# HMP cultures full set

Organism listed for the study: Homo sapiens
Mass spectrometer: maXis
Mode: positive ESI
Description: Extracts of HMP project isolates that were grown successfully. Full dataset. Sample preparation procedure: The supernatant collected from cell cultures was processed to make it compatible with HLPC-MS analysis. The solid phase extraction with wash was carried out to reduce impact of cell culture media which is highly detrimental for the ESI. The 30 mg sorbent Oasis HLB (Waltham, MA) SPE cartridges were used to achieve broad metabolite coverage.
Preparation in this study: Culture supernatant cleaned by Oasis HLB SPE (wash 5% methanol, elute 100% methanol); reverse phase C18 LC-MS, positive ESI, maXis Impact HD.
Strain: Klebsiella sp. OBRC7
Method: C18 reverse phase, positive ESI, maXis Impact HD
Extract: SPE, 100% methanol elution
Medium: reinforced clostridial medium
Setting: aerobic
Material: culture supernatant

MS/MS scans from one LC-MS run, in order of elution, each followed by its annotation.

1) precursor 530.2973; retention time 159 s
strong (>30%): 229.155 [C11H21N2O3+]
medium (5-30%): 120.080 127.086 [C6H11N2O+] 155.081 [C7H11N2O2+] 230.157 302.150 [C16H20N3O3+] 376.224 530.298 [C27H40N5O6+ precursor]
weak (<5%): 128.089 156.084 183.149 217.133 231.160 245.128 256.144 274.154 284.139 303.153 371.208 377.226 399.202 512.285
Result: Ion C27H40N5O6+, likely [M+H]+ of C27H39N5O6; structure open. Likely class: Polypeptides. Estimated probability 0.99.
Ranked candidates for C27H39N5O6 [M+H]+: CCC(C)C(NC(=O)C1CCCN1C(=O)C(Cc1ccccc1)NC(=O)C1CCCN1C(=O)CN)C(=O)O, p=49%; CC(C)CC(NC(=O)C1CCCN1C(=O)C(Cc1ccccc1)NC(=O)C1CCCN1C(=O)CN)C(=O)O, p=21%; other, p=30%

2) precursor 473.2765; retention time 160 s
strong (>30%): 229.154 [C11H21N2O3+]
medium (5-30%): 120.081 217.133 [C13H17N2O+] 230.157 245.128 [C14H17N2O2+] 376.222 [C20H30N3O4+ loss of C5H7NO] 473.277 [C25H37N4O5+ precursor]
weak (<5%): 84.042 84.080 86.058 86.096 [C5H12N+] 116.070 129.103 132.100 158.118 159.091 183.152 211.143 218.134 246.131 263.139 342.183 377.222
Result: Ion C25H37N4O5+, likely [M+H]+ of C25H36N4O5; structure open. Likely class: Polypeptides. Estimated probability 1.00.
Ranked candidates for C25H36N4O5 [M+H]+: CCC(C)C(NC(=O)C1CCCN1C(=O)C(Cc1ccccc1)NC(=O)C1CCCN1)C(=O)O (in silico), p=19%; CC(C)CC(NC(=O)C1CCCN1C(=O)C(Cc1ccccc1)NC(=O)C1CCCN1)C(=O)O (in silico), p=3%; other, p=78%

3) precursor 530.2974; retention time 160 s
strong (>30%): 229.155 [C11H21N2O3+]
medium (5-30%): 120.080 127.086 [C6H11N2O+] 155.081 [C7H11N2O2+] 230.157 302.150 [C16H20N3O3+] 376.223 530.297 [C27H40N5O6+ precursor]
weak (<5%): 128.089 156.084 183.149 217.133 231.160 245.128 274.155 [C15H20N3O2+] 284.139 303.153 371.208 377.226 399.203 400.204 512.287
Result: Ion C27H40N5O6+, likely [M+H]+ of C27H39N5O6; structure open. Likely class: Polypeptides. Estimated probability 0.98.
Ranked candidates for C27H39N5O6 [M+H]+: CCC(C)C(NC(=O)C1CCCN1C(=O)C(Cc1ccccc1)NC(=O)C1CCCN1C(=O)CN)C(=O)O, p=49%; CC(C)CC(NC(=O)C1CCCN1C(=O)C(Cc1ccccc1)NC(=O)C1CCCN1C(=O)CN)C(=O)O, p=21%; other, p=30%

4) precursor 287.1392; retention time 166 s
strong (>30%): 128.104 269.128 [C16H17N2O2+ loss of H2O] 287.139 [C16H19N2O3+ precursor]
medium (5-30%): 85.086 86.096 [C5H12N+] 107.048 [C7H7O+ loss of C9H12N2O2] 110.073 116.068 131.061 132.066 132.103 142.069 147.088 148.092 149.024 149.108 163.088 165.075 193.094 195.090 [C13H11N2+ loss of C3H8O3] 206.061 209.101 223.119 225.106 227.117 [C14H15N2O+ loss of C2H4O2] 240.113 241.136 270.137
Result: Ion C16H19N2O3+, likely [M+H]+ of C16H18N2O3; structure open. Estimated probability 0.97.

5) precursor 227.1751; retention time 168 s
strong (>30%): 86.095 [C5H12N+ loss of C7H11NO2] 154.159 [C10H20N+ loss of C2H3NO2] 227.174 [C12H23N2O2+ precursor]
medium (5-30%): 114.090 [C6H12NO+ loss of C6H11NO] 182.156 199.180 [C11H23N2O+ loss of CO]
weak (<5%): 86.059 [C4H8NO+ loss of C8H15NO] 87.099 103.052 105.068 127.057 143.061 170.118 171.113 [C8H15N2O2+ loss of C4H8] 182.113 183.147 200.177
Result: Ion C12H23N2O2+, likely [M+H]+ of C12H22N2O2; structure open. Likely class: Carboxylic acids and derivatives. Estimated probability 0.97.
Ranked candidates for C12H22N2O2 [M+H]+: Cyclo(L-leucyl-leucyl), CC(C)CC1NC(=O)C(CC(C)C)NC1=O, p=51%; Cyclo-(Leu-Ile), CCC(C)C1N=C(O)C(CC(C)C)N=C1O, p=4%; other, p=45%

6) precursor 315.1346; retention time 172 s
strong (>30%): 297.123 [C17H17N2O3+ loss of H2O] 315.135 [C17H19N2O4+ precursor]
medium (5-30%): 145.075 [C9H9N2+ loss of C8H10O4] 195.093 207.091 [C14H11N2+ loss of C3H8O4] 208.098 209.108 [C14H13N2+ loss of C3H6O4] 223.123 [C15H15N2+ loss of C2H4O4] 237.100 [C15H13N2O+ loss of C2H6O3] 251.118 [C16H15N2O+ loss of CH2O2 + H2O] 269.128 [C16H17N2O2+ loss of CH2O2] 298.126
weak (<5%): 91.053 115.054 141.072 144.081 167.074 168.079 181.077 183.093 194.085 196.099 210.114 224.128 227.119 252.119 270.134 279.112
Result: Ion C17H19N2O4+, likely [M+H]+ of C17H18N2O4; structure open. Estimated probability 0.95.

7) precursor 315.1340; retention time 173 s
strong (>30%): 209.107 [C14H13N2+ loss of C3H6O4] 223.123 [C15H15N2+ loss of C2H4O4] 297.123 [C17H17N2O3+ loss of H2O] 298.128 315.133 [C17H19N2O4+ precursor]
medium (5-30%): 91.053 [C7H7+] 141.064 145.074 168.082 182.092 195.092 [C13H11N2+ loss of C4H8O4] 207.092 [C14H11N2+ loss of C3H8O4] 208.100 [C14H12N2+•] 210.109 225.140 [C15H17N2+ loss of C2H2O4] 237.103 [C15H13N2O+ loss of C2H6O3] 251.118 [C16H15N2O+ loss of CH2O2 + H2O] 269.132 271.146 279.106 299.133
weak (<5%): 116.048 173.070 181.080 197.102 224.124 227.118 253.101
Result: Ion C17H19N2O4+, likely [M+H]+ of C17H18N2O4; structure open. Estimated probability 0.93.

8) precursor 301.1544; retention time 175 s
strong (>30%): 301.155 [C17H21N2O3+ precursor]
medium (5-30%): 146.083 [C9H10N2+•] 161.107 [C10H13N2+ loss of C7H8O3] 189.102 [C11H13N2O+ loss of C6H8O2] 207.112 [C11H15N2O2+ loss of C6H6O] 241.134 [C15H17N2O+ loss of C2H4O2] 255.149 [C16H19N2O+ loss of CH2O2] 283.144 [C17H19N2O2+ loss of H2O]
weak (<5%): 107.049 [C7H7O+ loss of C10H14N2O2] 120.080 131.057 137.106 [C8H13N2+ loss of C9H8O3] 145.075 [C9H9N2+ loss of C8H12O3] 147.089 162.110 163.121 [C10H15N2+ loss of C7H6O3] 174.078 177.102 [C10H13N2O+ loss of C7H8O2] 179.117 [C10H15N2O+ loss of C7H6O2] 208.115 223.122 [C15H15N2+ loss of C2H6O3] 225.102 [C14H13N2O+ loss of C3H8O2] 227.117 [C14H15N2O+ loss of C3H6O2] 239.116 [C15H15N2O+ loss of C2H6O2] 240.126 242.137 256.151 284.148
Result: Ion C17H21N2O3+, likely [M+H]+ of C17H20N2O3; structure open. Estimated probability 1.00.

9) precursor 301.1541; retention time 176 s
strong (>30%): 301.154 [C17H21N2O3+ precursor]
medium (5-30%): 146.083 [C9H10N2+•] 161.107 [C10H13N2+ loss of C7H8O3] 189.102 [C11H13N2O+ loss of C6H8O2] 207.112 [C11H15N2O2+ loss of C6H6O] 241.132 [C15H17N2O+ loss of C2H4O2] 255.148 [C16H19N2O+ loss of CH2O2] 283.144 [C17H19N2O2+ loss of H2O]
weak (<5%): 107.049 [C7H7O+ loss of C10H14N2O2] 120.079 131.058 137.107 145.075 [C9H9N2+ loss of C8H12O3] 147.088 162.111 163.122 [C10H15N2+ loss of C7H6O3] 174.078 177.101 [C10H13N2O+ loss of C7H8O2] 179.117 [C10H15N2O+ loss of C7H6O2] 190.106 208.116 223.123 [C15H15N2+ loss of C2H6O3] 224.128 226.109 227.116 239.117 [C15H15N2O+ loss of C2H6O2] 240.122 284.148
Result: Ion C17H21N2O3+, likely [M+H]+ of C17H20N2O3; structure open. Estimated probability 1.00.

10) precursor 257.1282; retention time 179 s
strong (>30%): 239.118 [C15H15N2O+ loss of H2O] 257.128 [C15H17N2O2+ precursor]
medium (5-30%): 133.075 [C8H9N2+ loss of C7H8O2] 195.092 [C13H11N2+ loss of C2H6O2] 196.098 [C13H12N2+•] 197.106 [C13H13N2+ loss of C2H4O2] 211.123 [C14H15N2+ loss of CH2O2] 240.120
weak (<5%): 115.053 118.051 128.061 129.067 132.067 134.077 151.085 154.062 156.081 161.070 168.081 170.096 179.080 181.075 182.084 183.091 198.109 209.107 212.126 241.123
Result: Composition C15H17N2O2+; not identified further. Estimated probability 1.00.

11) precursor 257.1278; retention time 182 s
strong (>30%): 211.121 [C14H15N2+ loss of CH2O2] 239.118 [C15H15N2O+ loss of H2O] 257.128 [C15H17N2O2+ precursor]
medium (5-30%): 103.053 [C8H7+ loss of C7H10N2O2] 133.074 154.062 180.087 194.099 195.091 [C13H11N2+ loss of C2H6O2] 196.098 [C13H12N2+•] 197.106 [C13H13N2+ loss of C2H4O2] 212.125 215.036 240.119
weak (<5%): 81.056 104.103 121.080 128.049 [C9H6N+ loss of C6H11NO2] 155.058 156.086 157.103 160.991 168.065 170.093 181.088 183.096 205.018 210.145
Result: Composition C15H17N2O2+; not identified further. Estimated probability 1.00.

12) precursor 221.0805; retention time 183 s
strong (>30%): 129.069 [C10H9+ loss of C2H4O4] 157.064 [C11H9O+ loss of CH2O2 + H2O] 175.076 [C11H11O2+ loss of CH2O2] 203.069 [C12H11O3+ loss of H2O]
medium (5-30%): 91.053 [C7H7+ loss of C5H6O4] 119.050 [C8H7O+ loss of C4H6O3] 128.061 [C10H8+•] 133.063 145.062 158.067 161.061 176.081 185.060 [C12H9O2+ loss of 2 H2O] 204.074
weak (<5%): 101.021 103.050 105.035 115.055 [C9H7+ loss of C3H6O4] 119.080 120.049 127.053 130.072 141.076 146.064 147.041 147.080 [C10H11O+ loss of C2H2O3] 161.044 186.060
Result: Ion C12H13O4+, likely [M+H]+ of C12H12O4; structure open. Estimated probability 0.94.

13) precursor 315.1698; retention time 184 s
strong (>30%): 185.108 [C12H13N2+ loss of C6H10O3] 297.159 [C18H21N2O2+ loss of H2O] 315.170 [C18H23N2O3+ precursor]
medium (5-30%): 117.069 [C9H9+ loss of C9H14N2O3] 128.056 144.079 [C10H10N+ loss of C8H13NO3] 154.068 156.139 [C9H18NO+ loss of C9H5NO2] 171.089 183.093 199.086 [C12H11N2O+ loss of C6H12O2] 207.103 [C15H13N+•] 213.104 227.153 [C15H19N2+ loss of C3H4O3] 228.159 241.091 254.101 254.160 255.111 [C15H15N2O2+ loss of C3H8O] 255.150 [C16H19N2O+ loss of C2H4O2] 298.158
weak (<5%): 129.108 152.068 170.097 [C12H12N+ loss of C6H11NO3] 227.118 [C14H15N2O+ loss of C4H8O2] 241.063 269.163 [C17H21N2O+ loss of CH2O2] 313.214
Result: Ion C18H23N2O3+, likely [M+H]+ of C18H22N2O3; structure open. Estimated probability 0.84.

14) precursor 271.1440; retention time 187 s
strong (>30%): 253.133 [C16H17N2O+ loss of H2O] 271.144 [C16H19N2O2+ precursor]
medium (5-30%): 147.091 [C9H11N2+ loss of C7H8O2] 196.101 209.107 [C14H13N2+ loss of C2H6O2] 210.113 [C14H14N2+•] 211.123 [C14H15N2+ loss of C2H4O2] 225.139 [C15H17N2+ loss of CH2O2]
weak (<5%): 91.053 115.053 128.064 131.058 132.066 135.091 148.099 149.108 [C9H13N2+ loss of C7H6O2] 165.101 168.079 170.098 175.085 [C10H11N2O+ loss of C6H8O] 181.076 [C12H9N2+ loss of C4H10O2] 193.097 [C10H13N2O2+ loss of C6H6] 195.092 197.109 212.121 223.123 [C15H15N2+ loss of CH4O2] 226.140 254.136
Result: Ion C16H19N2O2+, likely [M+H]+ of C16H18N2O2; structure open. Estimated probability 0.98.

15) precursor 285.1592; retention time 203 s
strong (>30%): 285.159 [C17H21N2O2+ precursor]
medium (5-30%): 146.082 [C9H10N2+•] 161.107 [C10H13N2+ loss of C7H8O2] 225.138 [C15H17N2+ loss of C2H4O2] 239.154 [C16H19N2+ loss of CH2O2] 267.148 [C17H19N2O+ loss of H2O]
weak (<5%): 91.054 [C7H7+ loss of C10H14N2O2] 115.053 [C9H7+ loss of C8H14N2O2] 128.060 129.068 145.075 [C9H9N2+ loss of C8H12O2] 163.122 [C10H15N2+ loss of C7H6O2] 168.080 [C12H10N+ loss of C5H11NO2] 174.078 182.092 189.100 [C11H13N2O+ loss of C6H8O] 195.094 196.098 207.113 [C11H15N2O2+ loss of C6H6] 208.114 209.106 [C14H13N2+ loss of C3H8O2] 211.120 212.128 223.120 224.126 226.140 240.160 268.153
Result: Ion C17H21N2O2+, likely [M+H]+ of C17H20N2O2; structure open. Estimated probability 0.99.

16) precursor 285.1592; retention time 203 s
strong (>30%): 285.159 [C17H21N2O2+ precursor]
medium (5-30%): 161.106 [C10H13N2+ loss of C7H8O2] 225.138 [C15H17N2+ loss of C2H4O2] 239.153 [C16H19N2+ loss of CH2O2] 267.147 [C17H19N2O+ loss of H2O]
weak (<5%): 84.082 91.055 [C7H7+ loss of C10H14N2O2] 128.063 145.076 [C9H9N2+ loss of C8H12O2] 145.990 146.081 149.105 151.120 162.115 163.121 169.094 174.079 189.100 [C11H13N2O+ loss of C6H8O] 195.092 [C13H11N2+ loss of C4H10O2] 207.109 208.107 211.123 [C14H15N2+ loss of C3H6O2] 222.112 223.125 224.129 [C15H16N2+•] 226.141 240.164 268.155 [C17H20N2O+•]
Result: Ion C17H21N2O2+, likely [M+H]+ of C17H20N2O2; structure open. Estimated probability 0.96.

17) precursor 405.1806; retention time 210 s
strong (>30%): 387.170 [C24H23N2O3+ loss of H2O] 405.181 [C24H25N2O4+ precursor]
medium (5-30%): 299.153 [C21H19N2+ loss of C3H6O4] 313.170 [C22H21N2+ loss of C2H4O4] 327.149 [C22H19N2O+ loss of C2H6O3] 359.175 [C23H23N2O2+ loss of CH2O2] 388.173
weak (<5%): 91.054 [C7H7+] 129.069 219.092 221.107 [C15H13N2+ loss of C9H12O4] 235.124 269.109 270.115 271.120 281.110 282.114 283.123 [C20H15N2+ loss of C4H10O4] 284.131 285.137 [C20H17N2+ loss of C4H8O4] 286.138 297.138 [C21H17N2+ loss of C3H8O4] 298.145 300.156 341.163 [C23H21N2O+ loss of CH2O2 + H2O] 342.169 360.178 369.158
Result: Ion C24H25N2O4+, likely [M+H]+ of C24H24N2O4; structure open. Estimated probability 0.98.

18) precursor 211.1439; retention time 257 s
strong (>30%): 211.144 [C11H19N2O2+ precursor]
medium (5-30%): 86.096 [C5H12N+ loss of C6H7NO2] 99.062 125.095 [C8H13O+ loss of C3H6N2O] 154.073 [C7H10N2O2+•] 155.965 168.138 [C10H18NO+ loss of HNCO] 192.065
weak (<5%): 98.057 170.093 183.146
Result: Ion C11H19N2O2+, likely [M+H]+ of C11H18N2O2; structure open. Likely class: Carboxylic acids and derivatives. Estimated probability 0.95.
Ranked candidates for C11H18N2O2 [M+H]+: Cyclo(proline-leucine), CC(C)CC1NC(=O)C2CCCN2C1=O, p=34%; other, p=66%

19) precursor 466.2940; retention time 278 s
strong (>30%): 325.273 [C20H37O3+ loss of C2H8NO4P]
medium (5-30%): 83.086 [C6H11+] 216.066 251.234 326.281 327.289 [C20H39O3+ loss of C2H6NO4P] 405.247
weak (<5%): 97.102 108.044 [C6H6NO+] 113.001 129.125 138.060 140.081 142.047 145.002 190.087 233.199 234.076 239.064 245.128 247.128 334.941 340.120 378.964 383.201 404.001 414.004 422.778
Result: lysophosphatidylethanolamine; LPE 17:1; C22H44NO7P; [M+H]+. Double-bond position and branching are not determined.

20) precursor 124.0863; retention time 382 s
strong (>30%): 124.086 [C6H10N3+ precursor]
medium (5-30%): 83.060 [C4H7N2+ loss of C2H3N] 84.962 85.073 107.060 [C6H7N2+ loss of NH3]
weak (<5%): 116.971
Result: Composition C6H10N3+; not identified further. Estimated probability 1.00.

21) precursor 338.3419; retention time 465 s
strong (>30%): 303.303 [C22H39+ loss of H2O + NH3] 321.315 [C22H41O+ loss of NH3] 338.341 [C22H44NO+ precursor]
medium (5-30%): 83.086 [C6H11+] 97.064 [C6H9O+] 97.100 [C7H13+] 100.075 [C5H10NO+] 111.117 [C8H15+] 114.088 121.098 128.105 135.116 [C10H15+] 137.132 [C10H17+] 139.113 149.131 [C11H17+ loss of C11H27NO] 153.127 [C10H17O+ loss of C12H27N] 170.153 [C10H20NO+ loss of C12H24] 184.167 198.186 [C12H24NO+ loss of C10H20] 212.196 226.220 240.233 [C15H30NO+ loss of C7H14] 251.240 261.258 [C19H33+ loss of C3H11NO] 282.280 [C18H36NO+ loss of C4H8] 322.321
weak (<5%): 111.082 195.175 [C13H23O+ loss of C9H21N]
Result: Ion C22H44NO+, likely [M+H]+ of C22H43NO; structure open. Likely class: Fatty Acyls. Estimated probability 0.95.

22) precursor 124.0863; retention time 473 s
strong (>30%): 124.086 [C6H10N3+ precursor]
medium (5-30%): 83.060 [C4H7N2+ loss of C2H3N]
weak (<5%): 84.057 95.022 115.958
Result: Composition C6H10N3+; not identified further. Estimated probability 0.95.

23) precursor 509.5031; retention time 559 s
strong (>30%): 254.248 [C16H32NO+] 271.273 [C16H35N2O+] 281.294 [C18H37N2+] 282.278 [C18H36NO+] 299.306 [C18H39N2O+] 509.503 [C32H65N2O2+ precursor]
medium (5-30%): 225.231 [C14H29N2+] 226.218 243.238 253.264 [C16H33N2+] 255.250 272.282 283.278 300.314 310.306 311.320 507.327 507.355
weak (<5%): 176.139 254.306 255.282 260.174 276.219 309.328 327.312 412.228 445.346 474.378
Result: Ion C32H65N2O2+, likely [M+H]+ of C32H64N2O2; structure open. Likely class: Fatty Acyls. Estimated probability 0.93.
Ranked candidates for C32H64N2O2 [M+H]+: N-[2-(tetradecanoylamino)ethyl]hexadecanamide, CCCCCCCCCCCCCCCC(=O)NCCNC(=O)CCCCCCCCCCCCC, p=50%; other, p=50%
